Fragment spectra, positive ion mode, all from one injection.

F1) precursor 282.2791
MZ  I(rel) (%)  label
95.085  9  C7H11+ (C11H25NO lost)
97.101  12  C7H13+ (C11H23NO lost)
111.117  9  C8H15+ (C10H21NO lost)
114.091  10  C6H12NO+ (C12H24 lost)
128.107  9  C7H14NO+ (C11H22 lost)
135.117  11  C10H15+ (C8H21NO lost)
149.133  11  C11H17+ (C7H19NO lost)
247.242  36  C18H31+ (H2O + NH3 lost)
265.253  30  C18H33O+ (NH3 lost)
282.280  100  C18H36NO+ precursor
Call: FA 18:1 amide, C18H35NO, [M+H]+ (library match). Observed at 6.5 min.

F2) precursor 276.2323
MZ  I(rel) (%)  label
121.101  11  C9H13+ (C9H17NO lost)
135.117  23  C10H15+ (C8H15NO lost)
147.117  17  C11H15+ (C7H15NO lost)
149.133  21  C11H17+ (C7H13NO lost)
161.133  23  C12H17+ (C6H13NO lost)
163.148  10  C12H19+ (C6H11NO lost)
175.148  15  C13H19+ (C5H11NO lost)
241.196  25  C18H25+ (H2O + NH3 lost)
259.206  72  C18H27O+ (NH3 lost)
276.233  100  C18H30NO+ precursor
Call: Composition C18H30NO+; not identified further. Observed at 8.9 min.

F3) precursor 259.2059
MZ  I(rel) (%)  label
133.101  3  C10H13+ (C8H14O lost)
145.101  2  C11H13+ (C7H14O lost)
147.117  5  C11H15+ (C7H12O lost)
149.060  2
159.117  3  C12H15+ (C6H12O lost)
161.133  6  C12H17+ (C6H10O lost)
175.148  4  C13H19+ (C5H8O lost)
185.133  2  C14H17+ (C4H10O lost)
241.195  11  C18H25+ (H2O lost)
259.206  100  C18H27O+ precursor
Call: Composition C18H27O+; not identified further. Observed at 9.3 min.

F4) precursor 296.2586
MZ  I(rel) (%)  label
95.085  17  C7H11+
109.101  18  C8H13+ (C10H21NO2 lost)
121.101  20  C9H13+ (C9H21NO2 lost)
127.112  15  C8H15O+ (C10H19NO lost)
135.117  22  C10H15+ (C8H19NO2 lost)
233.227  23  C17H29+ (CH5NO2 lost)
243.211  16  C18H27+ (2 H2O + NH3 lost)
261.222  41  C18H29O+ (H2O + NH3 lost)
279.232  100  C18H31O2+ (NH3 lost)
296.258  26  C18H34NO2+ precursor
Call: Composition C18H34NO2+; not identified further. Observed at 9.3 min.

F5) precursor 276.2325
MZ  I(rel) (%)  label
121.101  13  C9H13+ (C9H17NO lost)
135.117  23  C10H15+ (C8H15NO lost)
147.117  18  C11H15+ (C7H15NO lost)
149.133  26  C11H17+ (C7H13NO lost)
161.133  25  C12H17+ (C6H13NO lost)
175.148  26  C13H19+ (C5H11NO lost)
217.196  16  C16H25+ (C2H5NO lost)
241.195  37  C18H25+ (H2O + NH3 lost)
259.206  97  C18H27O+ (NH3 lost)
276.233  100  C18H30NO+ precursor
Call: Composition C18H30NO+; not identified further. Observed at 10.1 min.

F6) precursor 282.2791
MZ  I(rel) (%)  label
95.085  14  C7H11+ (C11H25NO lost)
97.101  19  C7H13+ (C11H23NO lost)
111.117  14  C8H15+ (C10H21NO lost)
114.091  14  C6H12NO+ (C12H24 lost)
135.117  18  C10H15+ (C8H21NO lost)
149.133  15  C11H17+ (C7H19NO lost)
247.243  42  C18H31+ (H2O + NH3 lost)
265.217  16
265.253  35  C18H33O+ (NH3 lost)
282.280  100  C18H36NO+ precursor
Call: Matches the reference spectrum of FA 18:1 amide: C18H35NO, ion [M+H]+. Double-bond position and branching are not determined. Observed at 11.0 min.

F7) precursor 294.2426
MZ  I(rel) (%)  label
99.080  22  C6H11O+ (C12H21NO lost)
121.101  14  C9H13+ (C9H19NO2 lost)
135.117  23  C10H15+ (C8H17NO2 lost)
151.112  29  C10H15O+ (C8H17NO lost)
161.133  32  C12H17+ (C6H15NO2 lost)
179.143  83  C12H19O+ (C6H13NO lost)
196.170  34  C12H22NO+ (C6H10O lost)
259.206  29  C18H27O+ (H2O + NH3 lost)
277.217  100  C18H29O2+ (NH3 lost)
294.243  45  C18H32NO2+ precursor
Call: Composition C18H32NO2+; not identified further. Observed at 11.3 min.

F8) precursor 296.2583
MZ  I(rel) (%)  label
95.085  19  C7H11+
109.101  19  C8H13+ (C10H21NO2 lost)
121.101  14  C9H13+ (C9H21NO2 lost)
123.117  12  C9H15+ (C9H19NO2 lost)
135.117  14  C10H15+ (C8H19NO2 lost)
147.117  15  C11H15+ (C7H19NO2 lost)
243.211  20  C18H27+ (2 H2O + NH3 lost)
261.222  35  C18H29O+ (H2O + NH3 lost)
279.232  100  C18H31O2+ (NH3 lost)
296.259  16  C18H34NO2+ precursor
Call: Composition C18H34NO2+; not identified further. Class: Fatty Acyls. Observed at 11.5 min.

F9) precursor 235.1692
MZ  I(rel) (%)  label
97.101  2  C7H13+ (C8H10O2 lost)
123.044  3  C7H7O2+ (C8H16 lost)
128.954  3
137.060  3  C8H9O2+ (C7H14 lost)
151.076  5  C9H11O2+ (C6H12 lost)
161.096  3  C11H13O+ (C4H10O lost)
165.091  8  C10H13O2+ (C5H10 lost)
179.107  16  C11H15O2+ (C4H8 lost)
217.195  4
235.170  100  C15H23O2+ precursor
Call: C15H23O2+; most likely C15H22O2 as [M+H]+. No structure assigned. Observed at 11.7 min.

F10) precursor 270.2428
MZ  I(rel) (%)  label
95.085  45  C7H11+ (C9H21NO2 lost)
109.101  45  C8H13+ (C8H19NO2 lost)
123.117  41  C9H15+ (C7H17NO2 lost)
137.133  28  C10H17+ (C6H15NO2 lost)
141.128  37  C9H17O+ (C7H15NO lost)
207.211  61  C15H27+ (CH5NO2 lost)
217.195  82  C16H25+ (2 H2O + NH3 lost)
235.206  77  C16H27O+ (H2O + NH3 lost)
253.217  55  C16H29O2+ (NH3 lost)
270.243  100  C16H32NO2+ precursor
Call: Composition C16H32NO2+; not identified further. Observed at 11.8 min.

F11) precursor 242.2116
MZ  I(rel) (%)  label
95.085  89  C7H11+ (C7H17NO2 lost)
97.101  12  C7H13+ (C7H15NO2 lost)
109.101  100  C8H13+ (C6H15NO2 lost)
123.117  29  C9H15+ (C5H13NO2 lost)
165.164  75  C12H21+ (C2H7NO2 lost)
183.175  55  C12H23O+ (C2H5NO lost)
189.164  31  C14H21+ (2 H2O + NH3 lost)
207.175  20  C14H23O+ (H2O + NH3 lost)
224.201  15  C14H26NO+ (H2O lost)
225.186  11  C14H25O2+ (NH3 lost)
Call: Composition C14H28NO2+; not identified further. Observed at 11.9 min.

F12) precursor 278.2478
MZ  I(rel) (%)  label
95.085  7  C7H11+ (C11H21NO lost)
109.101  8  C8H13+ (C10H19NO lost)
123.117  7  C9H15+ (C9H17NO lost)
137.133  6  C10H17+ (C8H15NO lost)
149.133  7  C11H17+ (C7H15NO lost)
163.148  8  C12H19+ (C6H13NO lost)
177.164  7  C13H21+ (C5H11NO lost)
243.211  29  C18H27+ (H2O + NH3 lost)
261.222  67  C18H29O+ (NH3 lost)
278.248  100  C18H32NO+ precursor
Call: Composition C18H32NO+; not identified further. Observed at 12.2 min.

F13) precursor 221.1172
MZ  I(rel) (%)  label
109.101  2  C8H13+ (C5H4O3 lost)
149.096  10  C10H13O+ (C3H4O2 lost)
151.075  13  C9H11O2+ (C4H6O lost)
161.096  3  C11H13O+ (C2H4O2 lost)
165.055  2  C9H9O3+ (C4H8 lost)
165.091  5  C10H13O2+ (C3H4O lost)
177.128  3  C12H17O+ (CO2 lost)
179.107  3  C11H15O2+ (C2H2O lost)
203.143  2
221.117  100  C13H17O3+ precursor
Call: Composition C13H17O3+; not identified further. Observed at 12.3 min.

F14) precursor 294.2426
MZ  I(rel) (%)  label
151.112  11  C10H15O+ (C8H17NO lost)
152.107  10  C9H14NO+ (C9H18O lost)
153.091  8  C9H13O2+ (C9H19N lost)
161.133  9  C12H17+ (C6H15NO2 lost)
170.118  42  C9H16NO2+ (C9H16 lost)
231.211  8  C17H27+ (CH5NO2 lost)
241.196  8  C18H25+ (2 H2O + NH3 lost)
259.206  14  C18H27O+ (H2O + NH3 lost)
277.217  100  C18H29O2+ (NH3 lost)
294.242  47  C18H32NO2+ precursor
Call: Composition C18H32NO2+; not identified further. Observed at 12.3 min.

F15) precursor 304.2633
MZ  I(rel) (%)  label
121.101  14  C9H13+ (C11H21NO lost)
135.117  14  C10H15+ (C10H19NO lost)
149.133  14  C11H17+ (C9H17NO lost)
163.148  13  C12H19+ (C8H15NO lost)
175.148  12  C13H19+ (C7H15NO lost)
189.164  18  C14H21+ (C6H13NO lost)
203.180  13  C15H23+ (C5H11NO lost)
269.226  18  C20H29+ (H2O + NH3 lost)
287.237  75  C20H31O+ (NH3 lost)
304.263  100  C20H34NO+ precursor
Call: C20H33NO, seen as [M+H]+: FA 20:4 amide. The chain is known only by its carbons and double bonds. Class: fatty acid amide. Observed at 12.4 min.

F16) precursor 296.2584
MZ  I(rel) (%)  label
95.085  15  C7H11+
109.101  15  C8H13+ (C10H21NO2 lost)
127.112  21  C8H15O+ (C10H19NO lost)
135.117  14  C10H15+ (C8H19NO2 lost)
147.117  28  C11H15+ (C7H19NO2 lost)
153.128  11  C10H17O+ (C8H17NO lost)
243.211  16  C18H27+ (2 H2O + NH3 lost)
261.222  26  C18H29O+ (H2O + NH3 lost)
279.232  100  C18H31O2+ (NH3 lost)
296.259  16  C18H34NO2+ precursor
Call: Composition C18H34NO2+; not identified further. Observed at 12.6 min.

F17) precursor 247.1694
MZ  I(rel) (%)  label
135.081  4  C9H11O+ (C7H12O lost)
149.060  4  C9H9O2+ (C7H14 lost)
149.096  3  C10H13O+ (C6H10O lost)
163.076  6  C10H11O2+ (C6H12 lost)
163.112  5  C11H15O+ (C5H8O lost)
177.091  22  C11H13O2+ (C5H10 lost)
191.107  48  C12H15O2+ (C4H8 lost)
201.128  4  C14H17O+ (C2H6O lost)
229.159  13  C16H21O+ (H2O lost)
247.170  100  C16H23O2+ precursor
Call: Composition C16H23O2+; not identified further. Observed at 12.7 min.
Ranked candidates for C16H22O2 [M+H]+: 3-(4-ethoxyphenyl)-2,2-diethylcyclobutan-1-one, CCOc1ccc(C2CC(=O)C2(CC)CC)cc1, p=10% | none of these, p=90%

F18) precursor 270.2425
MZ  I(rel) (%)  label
95.085  36  C7H11+ (C9H21NO2 lost)
97.101  12  C7H13+ (C9H19NO2 lost)
109.101  35  C8H13+ (C8H19NO2 lost)
111.117  12  C8H15+ (C8H17NO2 lost)
123.117  24  C9H15+ (C7H17NO2 lost)
137.133  16  C10H17+ (C6H15NO2 lost)
207.211  36  C15H27+ (CH5NO2 lost)
217.195  54  C16H25+ (2 H2O + NH3 lost)
235.206  49  C16H27O+ (H2O + NH3 lost)
270.243  100  C16H32NO2+ precursor
Call: Composition C16H32NO2+; not identified further. Observed at 12.9 min.

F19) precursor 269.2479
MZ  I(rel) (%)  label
109.101  100  C8H13+ (C9H20O2 lost)
123.117  88  C9H15+ (C8H18O2 lost)
127.112  35  C8H15O+ (C9H18O lost)
137.133  64  C10H17+ (C7H16O2 lost)
147.081  62
149.060  34
149.133  40
163.148  34
191.180  57  C14H23+ (C3H10O2 lost)
233.227  34  C17H29+ (2 H2O lost)
Call: Composition C17H33O2+; not identified further. Observed at 12.9 min.

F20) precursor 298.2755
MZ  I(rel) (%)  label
95.085  91  C7H11+
97.101  77  C7H13+
109.101  86  C8H13+ (C10H23NO2 lost)
111.117  51  C8H15+ (C10H21NO2 lost)
123.117  64  C9H15+ (C9H21NO2 lost)
235.243  53  C17H31+ (CH5NO2 lost)
253.254  48
263.238  96  C18H31O+ (H2O + NH3 lost)
281.249  100  C18H33O2+ (NH3 lost)
298.275  60  C18H36NO2+ precursor
Call: Composition C18H36NO2+; not identified further. Observed at 13.4 min.
Ranked candidates for C18H35NO2 [M+H]+: 10-oxooctadecanamide, CCCCCCCCC(=O)CCCCCCCCC(N)=O, p=42% | 8-(3-octyloxiran-2-yl)octanamide, CCCCCCCCC1OC1CCCCCCCC(N)=O, p=8% | none of these, p=50%

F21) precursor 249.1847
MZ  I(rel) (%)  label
109.101  16  C8H13+ (C8H12O2 lost)
135.081  38  C9H11O+ (C7H14O lost)
147.081  15  C10H11O+ (C6H14O lost)
149.096  18  C10H13O+ (C6H12O lost)
151.076  32  C9H11O2+ (C7H14 lost)
161.096  25  C11H13O+ (C5H12O lost)
175.112  28  C12H15O+ (C4H10O lost)
179.107  22  C11H15O2+ (C5H10 lost)
193.123  24  C12H17O2+ (C4H8 lost)
249.185  100  C16H25O2+ precursor
Call: C16H25O2+; most likely C16H24O2 as [M+H]+. No structure assigned. Observed at 13.5 min.

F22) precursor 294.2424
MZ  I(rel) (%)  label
136.076  19  C8H10NO+ (C10H22O lost)
175.149  9  C13H19+ (C5H13NO2 lost)
179.143  13  C12H19O+ (C6H13NO lost)
217.102  15
231.211  16  C17H27+ (CH5NO2 lost)
259.206  19  C18H27O+ (H2O + NH3 lost)
276.232  10  C18H30NO+ (H2O lost)
277.217  100  C18H29O2+ (NH3 lost)
277.253  15
294.242  88  C18H32NO2+ precursor
Call: Composition C18H32NO2+; not identified further. Observed at 13.5 min.

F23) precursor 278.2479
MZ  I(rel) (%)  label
95.085  7  C7H11+ (C11H21NO lost)
109.101  6  C8H13+ (C10H19NO lost)
123.117  5  C9H15+ (C9H17NO lost)
135.117  6  C10H15+ (C8H17NO lost)
137.133  6  C10H17+ (C8H15NO lost)
149.132  5  C11H17+ (C7H15NO lost)
163.149  8  C12H19+ (C6H13NO lost)
243.211  25  C18H27+ (H2O + NH3 lost)
261.222  62  C18H29O+ (NH3 lost)
278.248  100  C18H32NO+ precursor
Call: Composition C18H32NO+; not identified further. Observed at 13.6 min.

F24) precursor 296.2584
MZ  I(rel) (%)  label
121.101  31  C9H13+ (C9H21NO2 lost)
123.117  23  C9H15+ (C9H19NO2 lost)
141.128  64  C9H17O+ (C9H17NO lost)
153.128  25  C10H17O+ (C8H17NO lost)
183.138  21  C11H19O2+ (C7H15N lost)
233.227  15  C17H29+ (CH5NO2 lost)
251.238  20  C17H31O+ (CH3NO lost)
261.222  33  C18H29O+ (H2O + NH3 lost)
279.232  100  C18H31O2+ (NH3 lost)
296.259  24  C18H34NO2+ precursor
Call: Composition C18H34NO2+; not identified further. Observed at 13.7 min.

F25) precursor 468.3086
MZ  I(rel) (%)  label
104.107  47  C5H14NO+
184.074  100  C5H15NO4P+
258.111  3
285.243  3
450.298  13  C22H45NO6P+ (H2O lost)
468.309  44  C22H47NO7P+ precursor
Call: [M+H]+ of LPC 14:0, C22H46NO7P (rule-based lipid annotation). The spectrum gives chain length, not branching or attachment site. Observed at 13.7 min.

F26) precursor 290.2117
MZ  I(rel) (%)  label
95.085  2  C7H11+ (C11H17NO2 lost)
108.045  3  C6H6NO+ (C12H22O lost)
119.086  3  C9H11+ (C9H17NO2 lost)
178.123  8  C11H16NO+ (C7H12O lost)
188.107  2  C12H14NO+ (C6H14O lost)
192.139  3  C12H18NO+ (C6H10O lost)
194.118  7  C11H16NO2+ (C7H12 lost)
262.217  18  C17H28NO+ (CO lost)
273.186  5  C18H25O2+ (NH3 lost)
290.212  100  C18H28NO2+ precursor
Call: Composition C18H28NO2+; not identified further. Observed at 14.3 min.

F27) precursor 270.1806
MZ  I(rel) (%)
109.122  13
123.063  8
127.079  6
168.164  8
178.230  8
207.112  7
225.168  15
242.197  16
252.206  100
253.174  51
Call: Unassigned. Observed at 14.4 min.

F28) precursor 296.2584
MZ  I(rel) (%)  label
95.085  29  C7H11+
109.101  33  C8H13+ (C10H21NO2 lost)
121.101  34  C9H13+ (C9H21NO2 lost)
127.112  40  C8H15O+ (C10H19NO lost)
135.117  49  C10H15+ (C8H19NO2 lost)
233.227  79  C17H29+ (CH5NO2 lost)
243.211  28  C18H27+ (2 H2O + NH3 lost)
261.222  55  C18H29O+ (H2O + NH3 lost)
279.232  100  C18H31O2+ (NH3 lost)
296.259  28  C18H34NO2+ precursor
Call: Composition C18H34NO2+; not identified further. Observed at 14.8 min.

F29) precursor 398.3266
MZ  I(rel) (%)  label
128.107  2  C7H14NO+
135.118  1  C10H15+
144.102  2  C7H14NO2+
219.211  2  C16H27+ (C7H17NO4 lost)
237.222  4  C16H29O+ (C7H15NO3 lost)
255.159  1  C14H23O4+ (C9H21N lost)
269.176  1
283.190  1  C16H27O4+ (C7H17N lost)
339.253  12  C20H35O4+ (C3H9N lost)
398.327  100  C23H44NO4+ precursor
Call: Composition C23H44NO4+; not identified further. Class: Fatty Acyls. Observed at 14.9 min.

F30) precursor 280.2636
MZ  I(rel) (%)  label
95.085  6  C7H11+ (C11H23NO lost)
109.101  7  C8H13+ (C10H21NO lost)
123.117  4  C9H15+ (C9H19NO lost)
135.117  4  C10H15+ (C8H19NO lost)
149.133  5  C11H17+ (C7H17NO lost)
165.164  6  C12H21+ (C6H13NO lost)
179.180  5  C13H23+ (C5H11NO lost)
245.227  37  C18H29+ (H2O + NH3 lost)
263.237  57  C18H31O+ (NH3 lost)
280.264  100  C18H34NO+ precursor
Call: Composition C18H34NO+; not identified further. Class: Fatty Acyls. Observed at 15.5 min.

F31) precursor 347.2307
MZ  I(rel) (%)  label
131.086  3  C10H11+
192.100  5  C9H15NNaO2+ (C9H17NO lost)
193.095  3  C8H14N2NaO2+ (C10H18O lost)
206.115  24  C10H17NNaO2+ (C8H15NO lost)
208.121  4
216.136  5  C12H19NNaO+ (C6H13NO2 lost)
259.142  11  C13H20N2NaO2+ (C5H12O lost)
300.231  5
329.222  4  C18H30N2NaO2+ (H2O lost)
347.230  100  C18H32N2NaO3+ precursor
Call: C18H32N2NaO3+; most likely C18H32N2O3 as [M+Na]+. No structure assigned. Observed at 16.1 min.

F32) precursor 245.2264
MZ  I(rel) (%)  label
119.086  7  C9H11+ (C9H18 lost)
121.101  6  C9H13+ (C9H16 lost)
133.101  12  C10H13+ (C8H16 lost)
147.117  12  C11H15+ (C7H14 lost)
149.133  5  C11H17+ (C7H12 lost)
161.133  14  C12H17+ (C6H12 lost)
163.148  7  C12H19+ (C6H10 lost)
175.148  11  C13H19+ (C5H10 lost)
189.164  6  C14H21+ (C4H8 lost)
245.227  100  C18H29+ precursor
Call: Composition C18H29+; not identified further. Observed at 16.2 min.

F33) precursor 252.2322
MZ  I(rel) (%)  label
95.085  11  C7H11+ (C9H19NO lost)
109.101  10  C8H13+ (C8H17NO lost)
123.117  8  C9H15+ (C7H15NO lost)
135.117  8  C10H15+ (C6H15NO lost)
137.133  8  C10H17+ (C6H13NO lost)
151.148  7  C11H19+ (C5H11NO lost)
161.133  7
217.196  50  C16H25+ (H2O + NH3 lost)
235.206  59  C16H27O+ (NH3 lost)
252.233  100  C16H30NO+ precursor
Call: Composition C16H30NO+; not identified further. Class: Fatty Acyls. Observed at 16.3 min.

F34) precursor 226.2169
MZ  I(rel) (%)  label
97.101  7  C7H13+ (C7H15NO lost)
109.101  6  C8H13+ (C6H15NO lost)
111.117  7  C8H15+ (C6H13NO lost)
114.091  8  C6H12NO+ (C8H16 lost)
121.101  6  C9H13+ (C5H15NO lost)
128.107  6  C7H14NO+ (C7H14 lost)
135.117  10
191.180  38  C14H23+ (H2O + NH3 lost)
209.191  30  C14H25O+ (NH3 lost)
226.217  100  C14H28NO+ precursor
Call: Composition C14H28NO+; not identified further. Observed at 16.3 min.

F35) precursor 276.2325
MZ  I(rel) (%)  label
91.054  13  C7H7+ (C11H23NO lost)
105.070  7  C8H9+ (C10H21NO lost)
117.070  9  C9H9+ (C9H21NO lost)
131.086  18  C10H11+ (C8H19NO lost)
145.102  8  C11H13+ (C7H17NO lost)
159.117  9  C12H15+ (C6H15NO lost)
171.117  8
241.196  7  C18H25+ (H2O + NH3 lost)
259.206  26  C18H27O+ (NH3 lost)
276.233  100  C18H30NO+ precursor
Call: Composition C18H30NO+; not identified further. Observed at 16.3 min.

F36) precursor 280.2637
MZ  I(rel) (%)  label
95.085  16  C7H11+ (C11H23NO lost)
109.101  16  C8H13+ (C10H21NO lost)
123.117  11  C9H15+ (C9H19NO lost)
135.117  9  C10H15+ (C8H19NO lost)
149.133  9  C11H17+ (C7H17NO lost)
163.148  9  C12H19+ (C6H15NO lost)
165.164  9  C12H21+ (C6H13NO lost)
245.227  67  C18H29+ (H2O + NH3 lost)
263.237  85  C18H31O+ (NH3 lost)
280.264  100  C18H34NO+ precursor
Call: Composition C18H34NO+; not identified further. Observed at 16.6 min.

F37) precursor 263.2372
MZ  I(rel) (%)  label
95.085  9  C7H11+ (C11H20O lost)
109.101  9  C8H13+ (C10H18O lost)
121.101  4  C9H13+ (C9H18O lost)
123.117  6  C9H15+ (C9H16O lost)
137.133  3  C10H17+ (C8H14O lost)
149.133  3  C11H17+ (C7H14O lost)
161.133  3  C12H17+ (C6H14O lost)
163.148  4  C12H19+ (C6H12O lost)
245.227  22  C18H29+ (H2O lost)
263.237  100  C18H31O+ precursor
Call: Composition C18H31O+; not identified further. Class: Fatty Acyls. Observed at 16.6 min.

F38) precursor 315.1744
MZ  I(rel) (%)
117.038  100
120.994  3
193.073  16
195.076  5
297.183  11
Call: Unknown. Observed at 16.7 min.

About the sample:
Source: Homo sapiens
MS platform: LTQ Orbitrap Velos
Preparation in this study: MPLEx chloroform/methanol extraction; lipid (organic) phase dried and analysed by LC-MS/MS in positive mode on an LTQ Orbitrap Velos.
Method: lipidomics, positive mode
Treatment: mock infection
Material: Calu-3 2B4 cells
Time: 12 hours
Study: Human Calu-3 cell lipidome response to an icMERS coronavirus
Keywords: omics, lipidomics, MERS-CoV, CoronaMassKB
